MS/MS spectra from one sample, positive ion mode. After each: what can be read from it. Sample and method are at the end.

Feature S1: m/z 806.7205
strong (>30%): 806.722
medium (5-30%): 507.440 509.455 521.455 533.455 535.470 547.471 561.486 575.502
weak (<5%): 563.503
[M+NH4]+ of TG 47:2, C50H92O6 (rule-based lipid annotation). Only the total of carbons and double bonds is known. Observed at 10.1 min.
Peaks: 806.722 C50H96NO6+ precursor; 575.502 C37H67O4+; 563.503 C36H67O4+; 561.486 C36H65O4+; 547.471 C35H63O4+; 535.470 C34H63O4+; 533.455 C34H61O4+; 521.455 C33H61O4+; 509.455 C32H61O4+; 507.440 C32H59O4+

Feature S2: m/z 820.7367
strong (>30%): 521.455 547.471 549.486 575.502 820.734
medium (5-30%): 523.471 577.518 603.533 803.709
Level 3: TG 48:2 | C51H94O6 | [M+NH4]+. Sum composition; the individual chains are not resolved. Observed at 10.1 min.
Peaks: 820.734 C51H98NO6+ precursor; 803.709 C51H95O6+ (NH3 lost); 603.533 C39H71O4+; 577.518 C37H69O4+; 575.502 C37H67O4+; 549.486 C35H65O4+; 547.471 C35H63O4+; 523.471 C33H63O4+; 521.455 C33H61O4+

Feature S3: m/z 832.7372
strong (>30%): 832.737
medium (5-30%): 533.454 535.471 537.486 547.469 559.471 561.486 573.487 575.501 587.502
Level 3: TG 49:3 | C52H94O6 | [M+NH4]+. Only the total of carbons and double bonds is known. Observed at 10.1 min.
Peaks: 832.737 C52H98NO6+ precursor; 587.502 C38H67O4+; 575.501 C37H67O4+; 573.487 C37H65O4+; 561.486 C36H65O4+; 559.471 C36H63O4+; 547.469 C35H63O4+; 537.486 C34H65O4+; 535.471 C34H63O4+; 533.454 C34H61O4+

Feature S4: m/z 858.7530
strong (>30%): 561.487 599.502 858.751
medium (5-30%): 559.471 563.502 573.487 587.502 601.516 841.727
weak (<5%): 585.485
[M+NH4]+ of TG 51:4, C54H96O6 (rule-based lipid annotation). Only the total of carbons and double bonds is known. Observed at 10.1 min.
Peaks: 858.751 C54H100NO6+ precursor; 841.727 C54H97O6+ (NH3 lost); 601.516 C39H69O4+; 599.502 C39H67O4+; 587.502 C38H67O4+; 585.485 C38H65O4+; 573.487 C37H65O4+; 563.502 C36H67O4+; 561.487 C36H65O4+; 559.471 C36H63O4+

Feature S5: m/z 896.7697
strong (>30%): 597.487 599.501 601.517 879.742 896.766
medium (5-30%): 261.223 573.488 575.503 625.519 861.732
[M+NH4]+ of TG 54:6, C57H98O6 (rule-based lipid annotation). Only the total of carbons and double bonds is known. Observed at 10.1 min.
Peaks: 896.766 C57H102NO6+ precursor; 879.742 C57H99O6+ (NH3 lost); 861.732 C57H97O5+ (H2O + NH3 lost); 625.519 C41H69O4+; 601.517 C39H69O4+; 599.501 C39H67O4+; 597.487 C39H65O4+; 575.503 C37H67O4+; 573.488 C37H65O4+; 261.223 C18H29O+

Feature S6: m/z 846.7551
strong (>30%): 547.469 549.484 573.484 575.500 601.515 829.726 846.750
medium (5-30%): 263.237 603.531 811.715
Level 3: TG 50:3 | C53H96O6 | [M+NH4]+. Sum composition; the individual chains are not resolved. Observed at 10.2 min.
Peaks: 846.750 C53H100NO6+ precursor; 829.726 C53H97O6+ (NH3 lost); 811.715 C53H95O5+ (H2O + NH3 lost); 603.531 C39H71O4+; 573.484 C37H65O4+; 263.237 C18H31O+

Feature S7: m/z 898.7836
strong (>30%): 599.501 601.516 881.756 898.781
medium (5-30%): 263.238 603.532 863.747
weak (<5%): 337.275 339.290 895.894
Level 3: TG 54:5 | C57H100O6 | [M+NH4]+. Only the total of carbons and double bonds is known. Observed at 10.3 min.
Peaks: 898.781 C57H104NO6+ precursor; 881.756 C57H101O6+ (NH3 lost); 863.747 C57H99O5+ (H2O + NH3 lost); 603.532 C39H71O4+; 601.516 C39H69O4+; 599.501 C39H67O4+; 339.290 C21H39O3+; 337.275 C21H37O3+; 263.238 C18H31O+

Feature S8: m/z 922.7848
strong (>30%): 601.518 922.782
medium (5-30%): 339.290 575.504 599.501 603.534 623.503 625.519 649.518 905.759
Level 3: TG 56:7 | C59H100O6 | [M+NH4]+. Only the total of carbons and double bonds is known. Observed at 10.3 min.
Peaks: 922.782 C59H104NO6+ precursor; 905.759 C59H101O6+ (NH3 lost); 649.518 C43H69O4+; 625.519 C41H69O4+; 623.503 C41H67O4+; 603.534 C39H71O4+; 601.518 C39H69O4+; 599.501 C39H67O4+; 575.504 C37H67O4+; 339.290 C21H39O3+

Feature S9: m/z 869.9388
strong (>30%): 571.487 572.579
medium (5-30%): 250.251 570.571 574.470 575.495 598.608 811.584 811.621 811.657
No annotation. Observed at 10.3 min.

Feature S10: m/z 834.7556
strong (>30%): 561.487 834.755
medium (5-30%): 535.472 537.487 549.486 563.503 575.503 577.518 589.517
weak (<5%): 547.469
[M+NH4]+ of TG 49:2, C52H96O6 (rule-based lipid annotation). Observed at 10.3 min.
Peaks: 834.755 C52H100NO6+ precursor; 589.517 C38H69O4+; 577.518 C37H69O4+; 575.503 C37H67O4+; 563.503 C36H67O4+; 561.487 C36H65O4+; 549.486 C35H65O4+; 547.469 C35H63O4+; 537.487 C34H65O4+; 535.472 C34H63O4+

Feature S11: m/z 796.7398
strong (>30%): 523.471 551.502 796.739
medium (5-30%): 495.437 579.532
triacylglycerol; TG 46:0; C49H94O6; [M+NH4]+. Sum composition; the individual chains are not resolved. Observed at 10.4 min.
Peaks: 796.739 C49H98NO6+ precursor; 579.532 C37H71O4+; 551.502 C35H67O4+; 523.471 C33H63O4+

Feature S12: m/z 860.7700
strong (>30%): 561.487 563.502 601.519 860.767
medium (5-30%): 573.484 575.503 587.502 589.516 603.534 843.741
[M+NH4]+ of TG 51:3, C54H98O6 (rule-based lipid annotation). Observed at 10.4 min.
Peaks: 860.767 C54H102NO6+ precursor; 843.741 C54H99O6+ (NH3 lost); 603.534 C39H71O4+; 601.519 C39H69O4+; 589.516 C38H69O4+; 587.502 C38H67O4+; 575.503 C37H67O4+; 563.502 C36H67O4+; 561.487 C36H65O4+

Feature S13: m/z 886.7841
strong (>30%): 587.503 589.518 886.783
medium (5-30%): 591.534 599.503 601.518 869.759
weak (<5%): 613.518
Level 3: TG 53:4 | C56H100O6 | [M+NH4]+. Observed at 10.4 min.
Peaks: 886.783 C56H104NO6+ precursor; 869.759 C56H101O6+ (NH3 lost); 613.518 C40H69O4+; 601.518 C39H69O4+; 599.503 C39H67O4+; 591.534 C38H71O4+; 589.518 C38H69O4+; 587.503 C38H67O4+

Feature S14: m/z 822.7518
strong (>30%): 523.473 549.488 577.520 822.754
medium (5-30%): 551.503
Level 3: TG 48:1 | C51H96O6 | [M+NH4]+. Only the total of carbons and double bonds is known. Observed at 10.4 min.
Peaks: 822.754 C51H100NO6+ precursor; 577.520 C37H69O4+; 551.503 C35H67O4+; 549.488 C35H65O4+; 523.473 C33H63O4+

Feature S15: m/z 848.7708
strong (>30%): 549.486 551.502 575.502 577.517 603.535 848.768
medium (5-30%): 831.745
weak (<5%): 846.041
[M+NH4]+ of TG 50:2, C53H98O6 (rule-based lipid annotation). Only the total of carbons and double bonds is known. Observed at 10.4 min.
Peaks: 848.768 C53H102NO6+ precursor; 831.745 C53H99O6+ (NH3 lost); 603.535 C39H71O4+; 577.517 C37H69O4+; 575.502 C37H67O4+; 551.502 C35H67O4+; 549.486 C35H65O4+

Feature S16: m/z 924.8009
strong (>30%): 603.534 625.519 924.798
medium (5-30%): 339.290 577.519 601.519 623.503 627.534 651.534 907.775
Level 3: TG 56:6 | C59H102O6 | [M+NH4]+. Only the total of carbons and double bonds is known. Observed at 10.4 min.
Peaks: 924.798 C59H106NO6+ precursor; 907.775 C59H103O6+ (NH3 lost); 651.534 C43H71O4+; 627.534 C41H71O4+; 625.519 C41H69O4+; 623.503 C41H67O4+; 603.534 C39H71O4+; 601.519 C39H69O4+; 577.519 C37H69O4+; 339.290 C21H39O3+

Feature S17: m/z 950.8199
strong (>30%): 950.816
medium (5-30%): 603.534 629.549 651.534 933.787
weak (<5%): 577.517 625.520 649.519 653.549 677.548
triacylglycerol; TG 58:7; C61H104O6; [M+NH4]+. Sum composition; the individual chains are not resolved. Observed at 10.5 min.
Peaks: 950.816 C61H108NO6+ precursor; 933.787 C61H105O6+ (NH3 lost); 677.548 C45H73O4+; 653.549 C43H73O4+; 651.534 C43H71O4+; 649.519 C43H69O4+; 629.549 C41H73O4+; 625.520 C41H69O4+; 603.534 C39H71O4+; 577.517 C37H69O4+

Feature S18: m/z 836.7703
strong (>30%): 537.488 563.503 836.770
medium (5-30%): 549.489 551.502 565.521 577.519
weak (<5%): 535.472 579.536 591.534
Level 3: TG 49:1 | C52H98O6 | [M+NH4]+. Only the total of carbons and double bonds is known. Observed at 10.6 min.
Peaks: 836.770 C52H102NO6+ precursor; 591.534 C38H71O4+; 579.536 C37H71O4+; 577.519 C37H69O4+; 565.521 C36H69O4+; 563.503 C36H67O4+; 551.502 C35H67O4+; 549.489 C35H65O4+; 537.488 C34H65O4+; 535.472 C34H63O4+

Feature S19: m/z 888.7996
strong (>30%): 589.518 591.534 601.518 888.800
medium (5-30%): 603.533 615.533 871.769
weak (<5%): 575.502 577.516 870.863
Level 3: TG 53:3 | C56H102O6 | [M+NH4]+. Observed at 10.6 min.
Peaks: 888.800 C56H106NO6+ precursor; 615.533 C40H71O4+; 603.533 C39H71O4+; 601.518 C39H69O4+; 591.534 C38H71O4+; 589.518 C38H69O4+; 577.516 C37H69O4+; 575.502 C37H67O4+

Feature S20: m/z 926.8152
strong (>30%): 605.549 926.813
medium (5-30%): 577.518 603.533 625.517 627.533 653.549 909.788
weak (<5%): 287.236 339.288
triacylglycerol; TG 56:5; C59H104O6; [M+NH4]+. Only the total of carbons and double bonds is known. Observed at 10.6 min.
Peaks: 926.813 C59H108NO6+ precursor; 909.788 C59H105O6+ (NH3 lost); 653.549 C43H73O4+; 627.533 C41H71O4+; 625.517 C41H69O4+; 605.549 C39H73O4+; 603.533 C39H71O4+; 577.518 C37H69O4+; 339.288 C21H39O3+; 287.236 C20H31O+

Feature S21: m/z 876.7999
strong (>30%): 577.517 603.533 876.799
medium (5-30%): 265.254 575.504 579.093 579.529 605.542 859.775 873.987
[M+NH4]+ of TG 52:2, C55H102O6 (rule-based lipid annotation). Observed at 10.6 min.
Peaks: 876.799 C55H106NO6+ precursor; 859.775 C55H103O6+ (NH3 lost); 603.533 C39H71O4+; 577.517 C37H69O4+; 575.504 C37H67O4+; 265.254 C18H33O+

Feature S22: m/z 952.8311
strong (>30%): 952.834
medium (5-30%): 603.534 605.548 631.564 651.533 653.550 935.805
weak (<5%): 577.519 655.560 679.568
triacylglycerol; TG 58:6; C61H106O6; [M+NH4]+. Observed at 10.7 min.
Peaks: 952.834 C61H110NO6+ precursor; 935.805 C61H107O6+ (NH3 lost); 679.568 C45H75O4+; 655.560 C42H73NO4+•; 653.550 C43H73O4+; 651.533 C43H71O4+; 631.564 C41H75O4+; 605.548 C39H73O4+; 603.534 C39H71O4+; 577.519 C37H69O4+

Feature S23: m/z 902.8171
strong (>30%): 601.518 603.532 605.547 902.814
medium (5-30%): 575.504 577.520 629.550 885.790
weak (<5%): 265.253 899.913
[M+NH4]+ of TG 54:3, C57H104O6 (rule-based lipid annotation). Sum composition; the individual chains are not resolved. Observed at 10.7 min.
Peaks: 902.814 C57H108NO6+ precursor; 885.790 C57H105O6+ (NH3 lost); 629.550 C41H73O4+; 605.547 C39H73O4+; 603.532 C39H71O4+; 601.518 C39H69O4+; 577.520 C37H69O4+; 575.504 C37H67O4+; 265.253 C18H33O+

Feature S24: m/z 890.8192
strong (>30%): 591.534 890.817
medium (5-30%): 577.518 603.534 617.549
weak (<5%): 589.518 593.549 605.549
Lipid: TG 53:2 (C56H104O6, [M+NH4]+). Observed at 10.8 min.
Peaks: 890.817 C56H108NO6+ precursor; 617.549 C40H73O4+; 605.549 C39H73O4+; 603.534 C39H71O4+; 593.549 C38H73O4+; 591.534 C38H71O4+; 589.518 C38H69O4+; 577.518 C37H69O4+

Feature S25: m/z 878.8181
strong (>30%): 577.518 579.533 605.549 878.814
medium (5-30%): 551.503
Level 3: TG 52:1 | C55H104O6 | [M+NH4]+. Only the total of carbons and double bonds is known. Observed at 10.9 min.
Peaks: 878.814 C55H108NO6+ precursor; 605.549 C39H73O4+; 579.533 C37H71O4+; 577.518 C37H69O4+; 551.503 C35H67O4+

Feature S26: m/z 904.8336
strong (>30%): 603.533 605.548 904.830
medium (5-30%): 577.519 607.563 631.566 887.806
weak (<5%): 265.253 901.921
[M+NH4]+ of TG 54:2, C57H106O6 (rule-based lipid annotation). Observed at 10.9 min.
Peaks: 904.830 C57H110NO6+ precursor; 887.806 C57H107O6+ (NH3 lost); 631.566 C41H75O4+; 607.563 C39H75O4+; 605.548 C39H73O4+; 603.533 C39H71O4+; 577.519 C37H69O4+; 265.253 C18H33O+

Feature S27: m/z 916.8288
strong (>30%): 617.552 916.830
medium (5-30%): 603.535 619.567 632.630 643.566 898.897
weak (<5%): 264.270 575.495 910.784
Level 3: TG 55:3 | C58H106O6 | [M+NH4]+. Only the total of carbons and double bonds is known. Observed at 10.9 min.
Peaks: 916.830 C58H110NO6+ precursor; 643.566 C42H75O4+; 619.567 C40H75O4+; 617.552 C40H73O4+; 603.535 C39H71O4+; 264.270 C18H34N+

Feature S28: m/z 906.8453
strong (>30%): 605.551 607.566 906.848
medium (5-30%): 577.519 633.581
Lipid: TG 54:1 (C57H108O6, [M+NH4]+). Only the total of carbons and double bonds is known. Observed at 11.1 min.
Peaks: 906.848 C57H112NO6+ precursor; 633.581 C41H77O4+; 607.566 C39H75O4+; 605.551 C39H73O4+; 577.519 C37H69O4+

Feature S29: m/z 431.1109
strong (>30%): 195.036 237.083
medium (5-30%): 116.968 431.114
Unknown. Observed at 11.1 min.

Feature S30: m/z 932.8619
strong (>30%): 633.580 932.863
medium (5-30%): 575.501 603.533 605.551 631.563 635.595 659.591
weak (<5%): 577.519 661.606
Lipid: TG 56:2 (C59H110O6, [M+NH4]+). Sum composition; the individual chains are not resolved. Observed at 11.1 min.
Peaks: 932.863 C59H114NO6+ precursor; 635.595 C41H79O4+; 633.580 C41H77O4+; 631.563 C41H75O4+; 605.551 C39H73O4+; 603.533 C39H71O4+; 577.519 C37H69O4+; 575.501 C37H67O4+

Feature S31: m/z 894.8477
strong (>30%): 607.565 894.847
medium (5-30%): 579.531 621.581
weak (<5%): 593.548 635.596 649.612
[M+NH4]+ of TG 53:0, C56H108O6 (rule-based lipid annotation). Only the total of carbons and double bonds is known. Observed at 11.2 min.
Peaks: 894.847 C56H112NO6+ precursor; 649.612 C42H81O4+; 635.596 C41H79O4+; 621.581 C40H77O4+; 607.565 C39H75O4+; 593.548 C38H73O4+; 579.531 C37H71O4+

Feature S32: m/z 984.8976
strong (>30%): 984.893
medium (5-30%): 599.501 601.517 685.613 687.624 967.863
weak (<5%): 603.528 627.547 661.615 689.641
[M+NH4]+ of TG 60:4, C63H114O6 (rule-based lipid annotation). Observed at 11.2 min.
Peaks: 984.893 C63H118NO6+ precursor; 967.863 C63H115O6+ (NH3 lost); 689.641 C45H85O4+; 685.613 C45H81O4+; 661.615 C43H81O4+; 601.517 C39H69O4+; 599.501 C39H67O4+

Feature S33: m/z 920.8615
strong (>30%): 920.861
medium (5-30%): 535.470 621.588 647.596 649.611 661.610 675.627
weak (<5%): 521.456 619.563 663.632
Lipid: TG 55:1 (C58H110O6, [M+NH4]+). Observed at 11.3 min.
Peaks: 920.861 C58H114NO6+ precursor; 675.627 C44H83O4+; 663.632 C43H83O4+; 661.610 C43H81O4+; 649.611 C42H81O4+; 647.596 C42H79O4+; 619.563 C40H75O4+; 535.470 C34H63O4+; 521.456 C33H61O4+

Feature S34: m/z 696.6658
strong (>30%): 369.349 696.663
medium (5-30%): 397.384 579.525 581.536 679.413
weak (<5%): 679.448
Level 3: CE 20:1 | C47H82O2 | [M+NH4]+. The chain is known only by its carbons and double bonds. Observed at 11.3 min.
Peaks: 696.663 C47H86NO2+ precursor; 397.384 C29H49+

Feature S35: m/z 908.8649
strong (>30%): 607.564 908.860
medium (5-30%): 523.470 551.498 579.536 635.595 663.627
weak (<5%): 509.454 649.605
[M+NH4]+ of TG 54:0, C57H110O6 (rule-based lipid annotation). Observed at 11.3 min.
Peaks: 908.860 C57H114NO6+ precursor; 663.627 C43H83O4+; 635.595 C41H79O4+; 607.564 C39H75O4+; 579.536 C37H71O4+; 523.470 C33H63O4+; 509.454 C32H61O4+

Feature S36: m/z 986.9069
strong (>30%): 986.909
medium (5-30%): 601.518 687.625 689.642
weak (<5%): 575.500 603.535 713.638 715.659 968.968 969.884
Lipid: TG 60:3 (C63H116O6, [M+NH4]+). Observed at 11.5 min.
Peaks: 986.909 C63H120NO6+ precursor; 969.884 C63H117O6+ (NH3 lost); 715.659 C47H87O4+; 713.638 C46H83NO4+•; 689.642 C45H85O4+; 687.625 C45H83O4+; 603.535 C39H71O4+; 601.518 C39H69O4+

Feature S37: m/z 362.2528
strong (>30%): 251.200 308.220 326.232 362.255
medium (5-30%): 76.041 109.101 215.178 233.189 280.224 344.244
Likely formula C18H35NO6 ([M+H]+, ion C18H36NO6+). Confidence 0.99. Observed at 11.5 min.
Peaks: 362.255 C18H36NO6+ precursor; 344.244 C18H34NO5+ (H2O lost); 326.232 C18H32NO4+ (2 H2O lost); 251.200 C16H27O2+ (C2H9NO4 lost); 233.189 C16H25O+ (C2H11NO5 lost); 109.101 C8H13+
Possible structures for C18H35NO6 [M+H]+ (probability): 19% O=C(O)CNC(=O)CCCCCCCC(O)C(O)CCCCCCO (in silico); 81% something else

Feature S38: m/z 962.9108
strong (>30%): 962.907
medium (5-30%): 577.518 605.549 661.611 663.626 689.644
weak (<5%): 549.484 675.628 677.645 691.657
Lipid: TG 58:1 (C61H116O6, [M+NH4]+). Sum composition; the individual chains are not resolved. Observed at 11.6 min.
Peaks: 962.907 C61H120NO6+ precursor; 691.657 C45H87O4+; 689.644 C45H85O4+; 677.645 C44H85O4+; 675.628 C44H83O4+; 663.626 C43H83O4+; 661.611 C43H81O4+; 605.549 C39H73O4+; 577.518 C37H69O4+

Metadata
Source: Homo sapiens
Treatment: before aromatase inhibitor therapy
Time: baseline
Clinical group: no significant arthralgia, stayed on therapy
Material: serum
Method: positive mode
Title: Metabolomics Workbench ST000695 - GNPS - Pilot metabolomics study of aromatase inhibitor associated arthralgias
